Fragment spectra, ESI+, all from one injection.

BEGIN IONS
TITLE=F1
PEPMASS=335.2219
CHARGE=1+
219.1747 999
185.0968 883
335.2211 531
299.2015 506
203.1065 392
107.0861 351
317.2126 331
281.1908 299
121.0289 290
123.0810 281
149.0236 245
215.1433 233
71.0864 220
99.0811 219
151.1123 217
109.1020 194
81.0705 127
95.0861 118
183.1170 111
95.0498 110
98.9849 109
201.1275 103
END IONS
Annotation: The ion is C20H31O4+. Estimated probability 1.00. RT 906 s.
Peaks: 71.0864 C5H11+; 81.0705 C6H9+; 95.0498 C6H7O+; 95.0861 C7H11+; 99.0811 C6H11O+; 107.0861 C8H11+; 109.1020 C8H13+; 121.0289 C7H5O2+; 123.0810 C8H11O+; 149.0236 C8H5O3+; 151.1123 C10H15O+; 183.1170 C14H15+; 201.1275 C14H17O+; 203.1065 C13H15O2+; 215.1433 C15H19O+; 219.1747 C15H23O+; 281.1908 C20H25O+ loss of 3 H2O; 299.2015 C20H27O2+ loss of 2 H2O; 317.2126 C20H29O3+ loss of H2O; 335.2211 C20H31O4+ (precursor)

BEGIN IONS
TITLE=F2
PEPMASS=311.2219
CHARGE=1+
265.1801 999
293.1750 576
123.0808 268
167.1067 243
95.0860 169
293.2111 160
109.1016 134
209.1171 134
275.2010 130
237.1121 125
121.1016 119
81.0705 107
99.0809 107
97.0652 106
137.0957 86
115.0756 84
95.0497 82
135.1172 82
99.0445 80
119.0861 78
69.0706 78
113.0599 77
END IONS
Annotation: The ion is C18H31O4+. Estimated probability 1.00. RT 905 s.
Peaks: 69.0706 C5H9+; 81.0705 C6H9+; 95.0497 C6H7O+; 95.0860 C7H11+; 97.0652 C6H9O+; 99.0445 C5H7O2+; 99.0809 C6H11O+; 109.1016 C8H13+; 113.0599 C6H9O2+; 115.0756 C6H11O2+; 119.0861 C9H11+; 121.1016 C9H13+; 123.0808 C8H11O+; 135.1172 C10H15+; 137.0957 C9H13O+; 167.1067 C10H15O2+; 209.1171 C12H17O3+; 265.1801 C16H25O3+ loss of C2H6O; 275.2010 C18H27O2+ loss of 2 H2O; 293.2111 C18H29O3+ loss of H2O

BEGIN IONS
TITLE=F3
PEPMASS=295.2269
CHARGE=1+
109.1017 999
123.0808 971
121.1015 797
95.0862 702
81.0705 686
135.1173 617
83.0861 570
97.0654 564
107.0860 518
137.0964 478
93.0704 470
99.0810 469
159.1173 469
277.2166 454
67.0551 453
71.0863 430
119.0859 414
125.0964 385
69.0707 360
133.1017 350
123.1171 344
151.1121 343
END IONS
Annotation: The ion is C18H31O3+. Estimated probability 1.00. RT 905 s.
Peaks: 67.0551 C5H7+; 69.0707 C5H9+; 71.0863 C5H11+; 81.0705 C6H9+; 83.0861 C6H11+; 93.0704 C7H9+; 95.0862 C7H11+; 97.0654 C6H9O+; 99.0810 C6H11O+; 107.0860 C8H11+; 109.1017 C8H13+; 119.0859 C9H11+; 121.1015 C9H13+; 123.0808 C8H11O+; 123.1171 C9H15+; 125.0964 C8H13O+; 133.1017 C10H13+; 135.1173 C10H15+; 137.0964 C9H13O+; 151.1121 C10H15O+; 159.1173 C12H15+; 277.2166 C18H29O2+ loss of H2O

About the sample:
Organism or sample type: Mus musculus
Mass spectrometer: Q-Exactive
Study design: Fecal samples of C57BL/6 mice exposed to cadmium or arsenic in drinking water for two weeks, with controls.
Time: 2 weeks exposure
Method: nanoLC Q-Exactive positive DDA
Material: feces
Strain: C57BL/6
Medium: drinking water
Study: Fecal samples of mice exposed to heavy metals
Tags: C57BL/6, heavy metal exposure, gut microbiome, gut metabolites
